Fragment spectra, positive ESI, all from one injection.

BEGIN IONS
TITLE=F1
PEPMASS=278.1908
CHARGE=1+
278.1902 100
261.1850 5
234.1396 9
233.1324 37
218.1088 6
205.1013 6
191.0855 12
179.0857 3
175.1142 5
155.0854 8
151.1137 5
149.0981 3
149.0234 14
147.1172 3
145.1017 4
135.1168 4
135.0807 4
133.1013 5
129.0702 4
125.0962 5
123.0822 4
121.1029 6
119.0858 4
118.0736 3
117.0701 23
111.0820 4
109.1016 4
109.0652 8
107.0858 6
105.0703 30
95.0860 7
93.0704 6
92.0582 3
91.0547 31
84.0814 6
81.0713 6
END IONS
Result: Composition C20H24N+; not identified further. Likely class: Dibenzocycloheptenes. (p = 1.00). Retention 4.1 min.
Peak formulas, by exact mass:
- m/z 84.0814 C5H10N+
- m/z 91.0547 C7H7+
- m/z 93.0704 C7H9+
- m/z 95.0860 C7H11+
- m/z 105.0703 C8H9+
- m/z 107.0858 C8H11+
- m/z 109.1016 C8H13+
- m/z 117.0701 C9H9+
- m/z 119.0858 C9H11+
- m/z 129.0702 C10H9+
- m/z 133.1013 C10H13+
- m/z 135.1168 C10H15+
- m/z 145.1017 C11H13+
- m/z 147.1172 C11H15+
- m/z 155.0854 C12H11+
- m/z 179.0857 C14H11+ (loss of C6H13N)
- m/z 191.0855 C15H11+ (loss of C5H13N)
- m/z 205.1013 C16H13+ (loss of C4H11N)
- m/z 218.1088 C17H14+•
- m/z 233.1324 C18H17+ (loss of C2H7N)
- m/z 278.1902 C20H24N+ (precursor)

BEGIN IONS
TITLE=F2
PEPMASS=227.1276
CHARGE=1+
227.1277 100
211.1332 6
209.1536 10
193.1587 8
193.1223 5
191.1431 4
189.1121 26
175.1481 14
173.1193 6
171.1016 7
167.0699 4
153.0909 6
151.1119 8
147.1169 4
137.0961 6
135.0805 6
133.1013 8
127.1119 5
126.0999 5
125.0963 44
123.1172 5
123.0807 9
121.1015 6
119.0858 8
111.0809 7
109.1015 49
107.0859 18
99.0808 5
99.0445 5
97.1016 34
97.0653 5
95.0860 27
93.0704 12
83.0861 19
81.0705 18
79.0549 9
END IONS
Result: Composition C12H19O4+; not identified further. Possibly formed in the source. (p = 0.99). Retention 4.1 min.
Peak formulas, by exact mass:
- m/z 79.0549 C6H7+
- m/z 81.0705 C6H9+
- m/z 83.0861 C6H11+
- m/z 93.0704 C7H9+
- m/z 95.0860 C7H11+
- m/z 97.0653 C6H9O+
- m/z 97.1016 C7H13+
- m/z 99.0445 C5H7O2+
- m/z 99.0808 C6H11O+
- m/z 107.0859 C8H11+
- m/z 109.1015 C8H13+
- m/z 111.0809 C7H11O+
- m/z 119.0858 C9H11+
- m/z 121.1015 C9H13+
- m/z 123.1172 C9H15+
- m/z 127.1119 C8H15O+
- m/z 133.1013 C10H13+ (loss of C2H6O4)
- m/z 137.0961 C9H13O+ (loss of C3H6O3)
- m/z 147.1169 C11H15+ (loss of CH4O4)
- m/z 151.1119 C10H15O+ (loss of C2H4O3)
- m/z 153.0909 C9H13O2+ (loss of C3H6O2)
- m/z 167.0699 C9H11O3+ (loss of C3H8O)
- m/z 171.1016 C9H15O3+ (loss of C3H4O)
- m/z 189.1121 C9H17O4+ (loss of C3H2)
- m/z 227.1277 C12H19O4+ (precursor)

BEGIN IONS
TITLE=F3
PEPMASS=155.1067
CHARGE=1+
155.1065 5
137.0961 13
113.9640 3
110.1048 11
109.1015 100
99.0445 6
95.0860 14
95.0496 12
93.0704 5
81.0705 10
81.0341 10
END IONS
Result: Composition C9H15O2+; not identified further. (p = 1.00). Retention 4.1 min.
Peak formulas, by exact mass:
- m/z 81.0341 C5H5O+ (loss of C4H10O)
- m/z 81.0705 C6H9+ (loss of C3H6O2)
- m/z 93.0704 C7H9+ (loss of C2H6O2)
- m/z 95.0496 C6H7O+ (loss of C3H8O)
- m/z 95.0860 C7H11+ (loss of C2H4O2)
- m/z 99.0445 C5H7O2+ (loss of C4H8)
- m/z 109.1015 C8H13+ (loss of CH2O2)
- m/z 137.0961 C9H13O+ (loss of H2O)
- m/z 155.1065 C9H15O2+ (precursor)

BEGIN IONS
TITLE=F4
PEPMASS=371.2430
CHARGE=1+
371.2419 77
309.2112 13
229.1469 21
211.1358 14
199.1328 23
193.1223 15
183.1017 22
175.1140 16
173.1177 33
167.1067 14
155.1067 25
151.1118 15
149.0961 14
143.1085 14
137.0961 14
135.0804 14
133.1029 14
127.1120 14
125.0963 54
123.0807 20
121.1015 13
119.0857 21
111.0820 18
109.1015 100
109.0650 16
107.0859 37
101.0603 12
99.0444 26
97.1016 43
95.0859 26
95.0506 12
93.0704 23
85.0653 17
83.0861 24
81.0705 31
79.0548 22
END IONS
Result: Formula only (level 4): C20H34O6, [M+H]+. Retention 4.1 min.
Peak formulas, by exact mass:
- m/z 79.0548 C6H7+
- m/z 81.0705 C6H9+
- m/z 83.0861 C6H11+
- m/z 85.0653 C5H9O+
- m/z 93.0704 C7H9+
- m/z 95.0859 C7H11+
- m/z 97.1016 C7H13+
- m/z 99.0444 C5H7O2+
- m/z 101.0603 C5H9O2+
- m/z 107.0859 C8H11+
- m/z 109.0650 C7H9O+
- m/z 109.1015 C8H13+
- m/z 119.0857 C9H11+
- m/z 121.1015 C9H13+
- m/z 127.1120 C8H15O+
- m/z 137.0961 C9H13O+
- m/z 149.0961 C10H13O+
- m/z 151.1118 C10H15O+
- m/z 155.1067 C9H15O2+
- m/z 167.1067 C10H15O2+
- m/z 173.1177 C9H17O3+
- m/z 183.1017 C10H15O3+
- m/z 193.1223 C12H17O2+
- m/z 199.1328 C11H19O3+
- m/z 371.2419 C20H35O6+ (precursor)

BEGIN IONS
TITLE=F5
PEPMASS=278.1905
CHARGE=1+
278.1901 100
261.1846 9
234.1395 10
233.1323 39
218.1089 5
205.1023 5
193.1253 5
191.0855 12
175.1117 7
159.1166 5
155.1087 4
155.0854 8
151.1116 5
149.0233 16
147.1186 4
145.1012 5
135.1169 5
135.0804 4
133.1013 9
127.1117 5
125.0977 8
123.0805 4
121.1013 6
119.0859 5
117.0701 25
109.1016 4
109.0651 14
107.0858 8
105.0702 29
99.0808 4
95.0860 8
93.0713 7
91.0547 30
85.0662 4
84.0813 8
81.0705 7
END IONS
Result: Composition C20H24N+; not identified further. Likely class: Dibenzocycloheptenes. (p = 1.00). Retention 4.1 min.
Peak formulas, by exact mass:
- m/z 81.0705 C6H9+
- m/z 84.0813 C5H10N+
- m/z 91.0547 C7H7+
- m/z 95.0860 C7H11+
- m/z 105.0702 C8H9+
- m/z 107.0858 C8H11+
- m/z 109.1016 C8H13+
- m/z 117.0701 C9H9+
- m/z 119.0859 C9H11+
- m/z 121.1013 C9H13+
- m/z 133.1013 C10H13+
- m/z 135.1169 C10H15+
- m/z 145.1012 C11H13+
- m/z 155.0854 C12H11+
- m/z 159.1166 C12H15+
- m/z 191.0855 C15H11+ (loss of C5H13N)
- m/z 205.1023 C16H13+ (loss of C4H11N)
- m/z 218.1089 C17H14+•
- m/z 233.1323 C18H17+ (loss of C2H7N)
- m/z 278.1901 C20H24N+ (precursor)

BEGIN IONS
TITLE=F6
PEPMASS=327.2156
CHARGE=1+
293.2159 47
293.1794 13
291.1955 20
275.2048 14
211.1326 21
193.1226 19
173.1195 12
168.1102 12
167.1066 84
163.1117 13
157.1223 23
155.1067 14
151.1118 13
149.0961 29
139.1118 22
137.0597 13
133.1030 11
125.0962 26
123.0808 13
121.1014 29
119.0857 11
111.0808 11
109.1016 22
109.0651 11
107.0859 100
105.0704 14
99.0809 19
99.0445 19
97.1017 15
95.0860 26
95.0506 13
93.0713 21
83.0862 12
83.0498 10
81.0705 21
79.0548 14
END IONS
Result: Likely formula C18H30O5 ([M+H]+, ion C18H31O5+). (p = 0.94). Retention 4.1 min.
Peak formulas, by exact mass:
- m/z 79.0548 C6H7+
- m/z 81.0705 C6H9+
- m/z 83.0498 C5H7O+
- m/z 83.0862 C6H11+
- m/z 95.0860 C7H11+
- m/z 97.1017 C7H13+
- m/z 99.0445 C5H7O2+
- m/z 99.0809 C6H11O+
- m/z 105.0704 C8H9+
- m/z 107.0859 C8H11+
- m/z 109.0651 C7H9O+
- m/z 109.1016 C8H13+
- m/z 111.0808 C7H11O+
- m/z 119.0857 C9H11+
- m/z 121.1014 C9H13+
- m/z 137.0597 C8H9O2+
- m/z 139.1118 C9H15O+
- m/z 149.0961 C10H13O+
- m/z 151.1118 C10H15O+
- m/z 155.1067 C9H15O2+
- m/z 157.1223 C9H17O2+
- m/z 163.1117 C11H15O+
- m/z 167.1066 C10H15O2+
- m/z 193.1226 C12H17O2+
- m/z 211.1326 C12H19O3+
- m/z 291.1955 C18H27O3+ (loss of 2 H2O)

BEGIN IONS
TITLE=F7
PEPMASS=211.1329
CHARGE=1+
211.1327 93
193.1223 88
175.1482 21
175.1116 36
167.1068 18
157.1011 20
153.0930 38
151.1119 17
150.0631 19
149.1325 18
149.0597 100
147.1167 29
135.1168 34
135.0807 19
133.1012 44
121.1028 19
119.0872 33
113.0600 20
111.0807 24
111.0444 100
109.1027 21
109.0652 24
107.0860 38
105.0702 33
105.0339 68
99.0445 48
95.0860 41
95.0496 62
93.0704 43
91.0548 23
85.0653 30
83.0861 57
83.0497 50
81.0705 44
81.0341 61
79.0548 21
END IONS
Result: Composition C12H19O3+; not identified further. (p = 1.00). Retention 4.2 min.
Peak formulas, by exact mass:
- m/z 79.0548 C6H7+
- m/z 81.0341 C5H5O+
- m/z 81.0705 C6H9+
- m/z 83.0497 C5H7O+
- m/z 83.0861 C6H11+
- m/z 85.0653 C5H9O+
- m/z 91.0548 C7H7+
- m/z 93.0704 C7H9+
- m/z 95.0496 C6H7O+
- m/z 95.0860 C7H11+
- m/z 99.0445 C5H7O2+
- m/z 105.0339 C7H5O+
- m/z 105.0702 C8H9+
- m/z 107.0860 C8H11+
- m/z 109.0652 C7H9O+
- m/z 111.0444 C6H7O2+
- m/z 111.0807 C7H11O+
- m/z 113.0600 C6H9O2+ (loss of C6H10O)
- m/z 133.1012 C10H13+ (loss of C2H6O3)
- m/z 135.1168 C10H15+ (loss of C2H4O3)
- m/z 147.1167 C11H15+ (loss of CH2O2 + H2O)
- m/z 149.0597 C9H9O2+ (loss of C3H10O)
- m/z 149.1325 C11H17+ (loss of CH2O3)
- m/z 151.1119 C10H15O+ (loss of C2H4O2)
- m/z 157.1011 C12H13+ (loss of 3 H2O)
- m/z 167.1068 C10H15O2+ (loss of C2H4O)
- m/z 175.1116 C12H15O+ (loss of 2 H2O)
- m/z 193.1223 C12H17O2+ (loss of H2O)
- m/z 211.1327 C12H19O3+ (precursor)

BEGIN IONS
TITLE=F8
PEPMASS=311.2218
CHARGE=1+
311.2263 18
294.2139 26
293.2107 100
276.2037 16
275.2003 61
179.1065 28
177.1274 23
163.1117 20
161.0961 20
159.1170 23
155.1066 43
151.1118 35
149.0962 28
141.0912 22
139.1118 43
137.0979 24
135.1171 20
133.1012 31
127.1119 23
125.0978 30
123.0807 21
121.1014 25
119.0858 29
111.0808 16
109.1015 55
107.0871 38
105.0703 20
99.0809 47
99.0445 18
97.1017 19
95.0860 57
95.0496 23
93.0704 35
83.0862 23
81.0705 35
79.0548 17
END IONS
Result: Composition C18H31O4+; not identified further. Likely class: Fatty Acyls. (p = 1.00). Retention 4.2 min.
Peak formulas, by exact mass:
- m/z 79.0548 C6H7+
- m/z 81.0705 C6H9+
- m/z 83.0862 C6H11+
- m/z 93.0704 C7H9+
- m/z 95.0496 C6H7O+
- m/z 95.0860 C7H11+
- m/z 97.1017 C7H13+
- m/z 99.0445 C5H7O2+
- m/z 99.0809 C6H11O+
- m/z 105.0703 C8H9+
- m/z 109.1015 C8H13+
- m/z 111.0808 C7H11O+
- m/z 119.0858 C9H11+
- m/z 121.1014 C9H13+
- m/z 127.1119 C8H15O+
- m/z 133.1012 C10H13+
- m/z 135.1171 C10H15+
- m/z 139.1118 C9H15O+
- m/z 141.0912 C8H13O2+
- m/z 149.0962 C10H13O+
- m/z 151.1118 C10H15O+
- m/z 155.1066 C9H15O2+
- m/z 159.1170 C12H15+
- m/z 161.0961 C11H13O+
- m/z 163.1117 C11H15O+
- m/z 177.1274 C12H17O+
- m/z 179.1065 C11H15O2+
- m/z 275.2003 C18H27O2+ (loss of 2 H2O)
- m/z 293.2107 C18H29O3+ (loss of H2O)

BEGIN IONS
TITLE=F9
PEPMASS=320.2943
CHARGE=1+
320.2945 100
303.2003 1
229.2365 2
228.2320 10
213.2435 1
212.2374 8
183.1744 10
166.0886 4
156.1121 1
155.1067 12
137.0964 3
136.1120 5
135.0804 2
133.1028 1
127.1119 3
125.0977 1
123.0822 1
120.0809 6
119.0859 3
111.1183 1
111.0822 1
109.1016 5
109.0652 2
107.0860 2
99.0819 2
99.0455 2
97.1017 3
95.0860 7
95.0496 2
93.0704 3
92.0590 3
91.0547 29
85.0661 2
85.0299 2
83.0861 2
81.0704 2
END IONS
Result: Composition C21H38NO+; not identified further. (p = 0.94). Retention 4.3 min.
Peak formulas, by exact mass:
- m/z 81.0704 C6H9+
- m/z 83.0861 C6H11+
- m/z 91.0547 C7H7+
- m/z 93.0704 C7H9+
- m/z 95.0496 C6H7O+
- m/z 95.0860 C7H11+
- m/z 97.1017 C7H13+
- m/z 107.0860 C8H11+
- m/z 109.0652 C7H9O+
- m/z 109.1016 C8H13+
- m/z 119.0859 C9H11+
- m/z 120.0809 C8H10N+
- m/z 127.1119 C8H15O+
- m/z 136.1120 C9H14N+
- m/z 137.0964 C9H13O+
- m/z 183.1744 C12H23O+
- m/z 212.2374 C14H30N+
- m/z 228.2320 C14H30NO+ (loss of C7H8)
- m/z 320.2945 C21H38NO+ (precursor)
Chance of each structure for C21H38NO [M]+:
- benzyl-(2-hydroxydodecyl)-dimethylazanium, CCCCCCCCCCC(O)C[N+](C)(C)Cc1ccccc1: 0.18
- not listed: 0.82

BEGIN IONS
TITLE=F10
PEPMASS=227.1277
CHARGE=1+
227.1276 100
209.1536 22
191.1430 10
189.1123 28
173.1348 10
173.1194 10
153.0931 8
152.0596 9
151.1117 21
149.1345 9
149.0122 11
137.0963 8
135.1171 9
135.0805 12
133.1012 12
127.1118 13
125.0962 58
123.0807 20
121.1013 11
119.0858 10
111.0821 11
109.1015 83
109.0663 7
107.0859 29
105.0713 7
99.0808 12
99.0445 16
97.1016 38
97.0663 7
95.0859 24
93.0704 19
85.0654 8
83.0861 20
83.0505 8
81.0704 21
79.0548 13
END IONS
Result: Composition C12H19O4+; not identified further. (p = 0.99). Retention 4.4 min.
Peak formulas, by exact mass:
- m/z 79.0548 C6H7+
- m/z 81.0704 C6H9+
- m/z 83.0861 C6H11+
- m/z 85.0654 C5H9O+
- m/z 93.0704 C7H9+
- m/z 95.0859 C7H11+
- m/z 97.1016 C7H13+
- m/z 99.0445 C5H7O2+
- m/z 99.0808 C6H11O+
- m/z 107.0859 C8H11+
- m/z 109.1015 C8H13+
- m/z 119.0858 C9H11+
- m/z 121.1013 C9H13+
- m/z 127.1118 C8H15O+
- m/z 133.1012 C10H13+ (loss of C2H6O4)
- m/z 135.1171 C10H15+ (loss of C2H4O4)
- m/z 137.0963 C9H13O+ (loss of C3H6O3)
- m/z 151.1117 C10H15O+ (loss of C2H4O3)
- m/z 189.1123 C9H17O4+ (loss of C3H2)
- m/z 227.1276 C12H19O4+ (precursor)

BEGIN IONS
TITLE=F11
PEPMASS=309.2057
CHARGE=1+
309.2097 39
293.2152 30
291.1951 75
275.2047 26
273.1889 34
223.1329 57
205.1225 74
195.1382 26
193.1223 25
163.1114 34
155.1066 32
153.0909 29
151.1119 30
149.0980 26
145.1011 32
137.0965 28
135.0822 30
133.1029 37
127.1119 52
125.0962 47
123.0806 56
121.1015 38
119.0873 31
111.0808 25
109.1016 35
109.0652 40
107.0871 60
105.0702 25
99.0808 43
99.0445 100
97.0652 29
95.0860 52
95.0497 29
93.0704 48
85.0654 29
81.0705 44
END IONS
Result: Composition C18H29O4+; not identified further. (p = 0.99). Retention 4.4 min.
Peak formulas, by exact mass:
- m/z 81.0705 C6H9+
- m/z 85.0654 C5H9O+
- m/z 93.0704 C7H9+
- m/z 95.0497 C6H7O+
- m/z 95.0860 C7H11+
- m/z 97.0652 C6H9O+
- m/z 99.0445 C5H7O2+
- m/z 99.0808 C6H11O+
- m/z 105.0702 C8H9+
- m/z 109.0652 C7H9O+
- m/z 109.1016 C8H13+
- m/z 111.0808 C7H11O+
- m/z 121.1015 C9H13+
- m/z 127.1119 C8H15O+
- m/z 137.0965 C9H13O+
- m/z 145.1011 C11H13+
- m/z 151.1119 C10H15O+
- m/z 153.0909 C9H13O2+
- m/z 155.1066 C9H15O2+
- m/z 163.1114 C11H15O+
- m/z 193.1223 C12H17O2+
- m/z 195.1382 C12H19O2+
- m/z 205.1225 C13H17O2+
- m/z 223.1329 C13H19O3+ (loss of C5H10O)
- m/z 291.1951 C18H27O3+ (loss of H2O)
- m/z 309.2097 C18H29O4+ (precursor)

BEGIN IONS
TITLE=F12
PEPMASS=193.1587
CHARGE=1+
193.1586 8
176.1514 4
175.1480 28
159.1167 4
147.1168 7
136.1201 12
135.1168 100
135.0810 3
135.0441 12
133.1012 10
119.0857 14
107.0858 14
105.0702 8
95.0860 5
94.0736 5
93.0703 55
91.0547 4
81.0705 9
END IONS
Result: Likely formula C13H20O ([M+H]+, ion C13H21O+). (p = 0.79). Retention 4.4 min.
Peak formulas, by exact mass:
- m/z 81.0705 C6H9+
- m/z 93.0703 C7H9+
- m/z 95.0860 C7H11+ (loss of C6H10O)
- m/z 105.0702 C8H9+ (loss of C5H12O)
- m/z 107.0858 C8H11+ (loss of C5H10O)
- m/z 119.0857 C9H11+ (loss of C4H10O)
- m/z 133.1012 C10H13+ (loss of C3H8O)
- m/z 135.1168 C10H15+ (loss of C3H6O)
- m/z 147.1168 C11H15+ (loss of C2H6O)
- m/z 175.1480 C13H19+ (loss of H2O)
- m/z 193.1586 C13H21O+ (precursor)
Chance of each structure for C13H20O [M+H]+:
- Ionone, CC(=O)C=CC1C(C)=CCCC1(C)C: 0.05
- 1-(3-methyl-6-prop-1-en-2-ylcyclohex-2-en-1-yl)propan-2-one, C=C(C)C1CCC(C)=CC1CC(C)=O: 0.05
- pseudoionone, CC(=O)C=CC=C(C)CCC=C(C)C: 0.04
- not listed: 0.86

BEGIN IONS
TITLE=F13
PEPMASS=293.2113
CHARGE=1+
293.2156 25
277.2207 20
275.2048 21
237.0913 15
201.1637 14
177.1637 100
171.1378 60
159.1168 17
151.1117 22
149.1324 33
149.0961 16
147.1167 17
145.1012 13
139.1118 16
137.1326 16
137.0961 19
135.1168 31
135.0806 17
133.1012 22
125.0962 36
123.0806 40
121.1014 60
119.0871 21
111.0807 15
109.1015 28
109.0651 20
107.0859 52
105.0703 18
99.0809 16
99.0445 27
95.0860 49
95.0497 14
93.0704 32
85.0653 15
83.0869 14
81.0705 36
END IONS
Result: Likely formula C18H28O3 ([M+H]+, ion C18H29O3+). (p = 0.79). Retention 4.5 min.
Peak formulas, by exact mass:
- m/z 81.0705 C6H9+
- m/z 85.0653 C5H9O+
- m/z 93.0704 C7H9+
- m/z 95.0497 C6H7O+
- m/z 95.0860 C7H11+
- m/z 99.0445 C5H7O2+
- m/z 99.0809 C6H11O+
- m/z 105.0703 C8H9+
- m/z 107.0859 C8H11+
- m/z 109.0651 C7H9O+
- m/z 109.1015 C8H13+
- m/z 111.0807 C7H11O+
- m/z 121.1014 C9H13+
- m/z 133.1012 C10H13+
- m/z 135.1168 C10H15+
- m/z 137.0961 C9H13O+
- m/z 137.1326 C10H17+
- m/z 139.1118 C9H15O+
- m/z 145.1012 C11H13+
- m/z 147.1167 C11H15+
- m/z 149.0961 C10H13O+
- m/z 149.1324 C11H17+
- m/z 151.1117 C10H15O+
- m/z 159.1168 C12H15+
- m/z 171.1378 C10H19O2+
- m/z 177.1637 C13H21+
- m/z 201.1637 C15H21+ (loss of C3H8O3)

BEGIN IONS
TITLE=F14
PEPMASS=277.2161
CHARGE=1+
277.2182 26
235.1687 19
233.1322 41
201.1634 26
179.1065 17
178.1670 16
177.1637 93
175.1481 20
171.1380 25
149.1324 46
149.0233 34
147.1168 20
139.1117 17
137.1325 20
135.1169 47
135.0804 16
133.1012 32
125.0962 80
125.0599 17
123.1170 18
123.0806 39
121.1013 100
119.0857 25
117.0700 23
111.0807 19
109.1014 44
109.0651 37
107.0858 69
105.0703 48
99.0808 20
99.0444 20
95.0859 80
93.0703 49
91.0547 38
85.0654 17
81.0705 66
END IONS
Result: Composition C18H29O2+; not identified further. (p = 1.00). Retention 4.5 min.
Peak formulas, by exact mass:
- m/z 81.0705 C6H9+
- m/z 85.0654 C5H9O+
- m/z 91.0547 C7H7+
- m/z 93.0703 C7H9+
- m/z 95.0859 C7H11+
- m/z 99.0444 C5H7O2+
- m/z 99.0808 C6H11O+
- m/z 105.0703 C8H9+
- m/z 107.0858 C8H11+
- m/z 109.0651 C7H9O+
- m/z 109.1014 C8H13+
- m/z 111.0807 C7H11O+
- m/z 117.0700 C9H9+
- m/z 119.0857 C9H11+
- m/z 121.1013 C9H13+
- m/z 123.1170 C9H15+
- m/z 125.0599 C7H9O2+
- m/z 133.1012 C10H13+
- m/z 135.1169 C10H15+
- m/z 137.1325 C10H17+
- m/z 139.1117 C9H15O+
- m/z 147.1168 C11H15+
- m/z 149.1324 C11H17+
- m/z 171.1380 C10H19O2+
- m/z 175.1481 C13H19+
- m/z 177.1637 C13H21+
- m/z 179.1065 C11H15O2+ (loss of C7H14)
- m/z 201.1634 C15H21+ (loss of C3H8O2)
- m/z 235.1687 C15H23O2+ (loss of C3H6)
- m/z 277.2182 C18H29O2+ (precursor)

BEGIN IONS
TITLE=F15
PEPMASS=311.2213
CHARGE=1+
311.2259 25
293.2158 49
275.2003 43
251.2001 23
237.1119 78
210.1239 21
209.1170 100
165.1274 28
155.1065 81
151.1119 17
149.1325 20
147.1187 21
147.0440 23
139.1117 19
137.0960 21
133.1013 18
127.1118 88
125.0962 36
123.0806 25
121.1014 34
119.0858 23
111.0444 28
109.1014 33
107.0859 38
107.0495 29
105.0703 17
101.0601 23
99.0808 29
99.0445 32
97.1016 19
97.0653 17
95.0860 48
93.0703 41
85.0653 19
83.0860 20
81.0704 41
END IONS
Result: Composition C18H31O4+; not identified further. (p = 1.00). Retention 4.6 min.
Peak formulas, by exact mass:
- m/z 81.0704 C6H9+
- m/z 83.0860 C6H11+
- m/z 85.0653 C5H9O+
- m/z 93.0703 C7H9+
- m/z 95.0860 C7H11+
- m/z 97.0653 C6H9O+
- m/z 97.1016 C7H13+
- m/z 99.0445 C5H7O2+
- m/z 99.0808 C6H11O+
- m/z 101.0601 C5H9O2+
- m/z 105.0703 C8H9+
- m/z 107.0495 C7H7O+
- m/z 107.0859 C8H11+
- m/z 109.1014 C8H13+
- m/z 111.0444 C6H7O2+
- m/z 119.0858 C9H11+
- m/z 121.1014 C9H13+
- m/z 127.1118 C8H15O+
- m/z 133.1013 C10H13+
- m/z 137.0960 C9H13O+
- m/z 139.1117 C9H15O+
- m/z 147.0440 C9H7O2+
- m/z 149.1325 C11H17+
- m/z 151.1119 C10H15O+
- m/z 155.1065 C9H15O2+
- m/z 165.1274 C11H17O+
- m/z 209.1170 C12H17O3+
- m/z 251.2001 C16H27O2+ (loss of C2H4O2)
- m/z 275.2003 C18H27O2+ (loss of 2 H2O)

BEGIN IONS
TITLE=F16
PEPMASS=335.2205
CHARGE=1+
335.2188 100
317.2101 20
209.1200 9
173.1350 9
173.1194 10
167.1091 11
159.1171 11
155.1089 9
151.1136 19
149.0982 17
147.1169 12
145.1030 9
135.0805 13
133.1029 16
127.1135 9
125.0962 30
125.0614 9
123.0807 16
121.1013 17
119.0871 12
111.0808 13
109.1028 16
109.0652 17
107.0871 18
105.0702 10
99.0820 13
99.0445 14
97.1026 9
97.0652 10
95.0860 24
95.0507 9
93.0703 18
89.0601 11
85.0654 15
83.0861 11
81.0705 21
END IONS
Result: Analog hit: FA 18:3;O2 | [M+H-H2O]+ | delta +42.0106 | +C2H2O. That gives C20H31O4+. Treat the relationship as a lead only. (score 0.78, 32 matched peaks). Retention 4.6 min.
Peak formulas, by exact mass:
- m/z 81.0705 C6H9+
- m/z 83.0861 C6H11+
- m/z 85.0654 C5H9O+
- m/z 93.0703 C7H9+
- m/z 95.0860 C7H11+
- m/z 97.0652 C6H9O+
- m/z 99.0445 C5H7O2+
- m/z 105.0702 C8H9+
- m/z 109.0652 C7H9O+
- m/z 111.0808 C7H11O+
- m/z 121.1013 C9H13+
- m/z 147.1169 C11H15+
- m/z 159.1171 C12H15+
- m/z 335.2188 C20H31O4+ (precursor)

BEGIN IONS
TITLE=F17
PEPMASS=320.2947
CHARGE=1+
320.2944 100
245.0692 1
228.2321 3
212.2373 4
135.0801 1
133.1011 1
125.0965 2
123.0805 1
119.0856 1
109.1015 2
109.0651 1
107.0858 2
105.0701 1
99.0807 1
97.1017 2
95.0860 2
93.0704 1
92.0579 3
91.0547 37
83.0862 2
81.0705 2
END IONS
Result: Likely formula C21H38NO ([M]+, ion C21H38NO+). Likely class: Benzene and substituted derivatives. (p = 0.79). Retention 4.7 min.
Peak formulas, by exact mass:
- m/z 81.0705 C6H9+
- m/z 83.0862 C6H11+
- m/z 91.0547 C7H7+
- m/z 95.0860 C7H11+
- m/z 97.1017 C7H13+
- m/z 107.0858 C8H11+
- m/z 109.1015 C8H13+
- m/z 212.2373 C14H30N+
- m/z 228.2321 C14H30NO+ (loss of C7H8)
- m/z 320.2944 C21H38NO+ (precursor)
Chance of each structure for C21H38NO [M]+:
- benzyl-(2-hydroxydodecyl)-dimethylazanium, CCCCCCCCCCC(O)C[N+](C)(C)Cc1ccccc1: 0.41
- not listed: 0.59

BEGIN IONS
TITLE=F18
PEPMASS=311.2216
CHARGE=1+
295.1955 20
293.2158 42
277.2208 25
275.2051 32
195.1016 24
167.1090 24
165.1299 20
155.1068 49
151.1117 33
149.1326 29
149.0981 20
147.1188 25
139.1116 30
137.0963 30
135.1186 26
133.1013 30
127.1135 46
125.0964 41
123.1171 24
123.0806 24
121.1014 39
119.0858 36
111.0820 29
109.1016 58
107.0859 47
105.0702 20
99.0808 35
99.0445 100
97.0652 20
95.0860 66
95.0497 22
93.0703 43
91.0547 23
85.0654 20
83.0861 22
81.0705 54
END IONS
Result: Composition C18H31O4+; not identified further. (p = 1.00). Retention 4.8 min.
Peak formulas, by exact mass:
- m/z 81.0705 C6H9+
- m/z 83.0861 C6H11+
- m/z 85.0654 C5H9O+
- m/z 91.0547 C7H7+
- m/z 93.0703 C7H9+
- m/z 95.0497 C6H7O+
- m/z 95.0860 C7H11+
- m/z 97.0652 C6H9O+
- m/z 99.0445 C5H7O2+
- m/z 99.0808 C6H11O+
- m/z 105.0702 C8H9+
- m/z 107.0859 C8H11+
- m/z 109.1016 C8H13+
- m/z 119.0858 C9H11+
- m/z 121.1014 C9H13+
- m/z 123.1171 C9H15+
- m/z 133.1013 C10H13+
- m/z 137.0963 C9H13O+
- m/z 139.1116 C9H15O+
- m/z 149.1326 C11H17+
- m/z 151.1117 C10H15O+
- m/z 155.1068 C9H15O2+
- m/z 195.1016 C11H15O3+
Chance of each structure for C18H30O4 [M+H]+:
- Sterebin A, CC(=O)C=CC1C(C)(O)C(O)C(O)C2C(C)(C)CCCC21C: 0.08
- not listed: 0.92

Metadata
Source given for the study: environmental samples
MS platform: Q-Exactive
Preparation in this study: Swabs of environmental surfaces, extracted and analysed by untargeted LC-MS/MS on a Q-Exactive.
Setting: human habitat
Material: environmental swab
Title: MS Human Habitat Group 2
Tags: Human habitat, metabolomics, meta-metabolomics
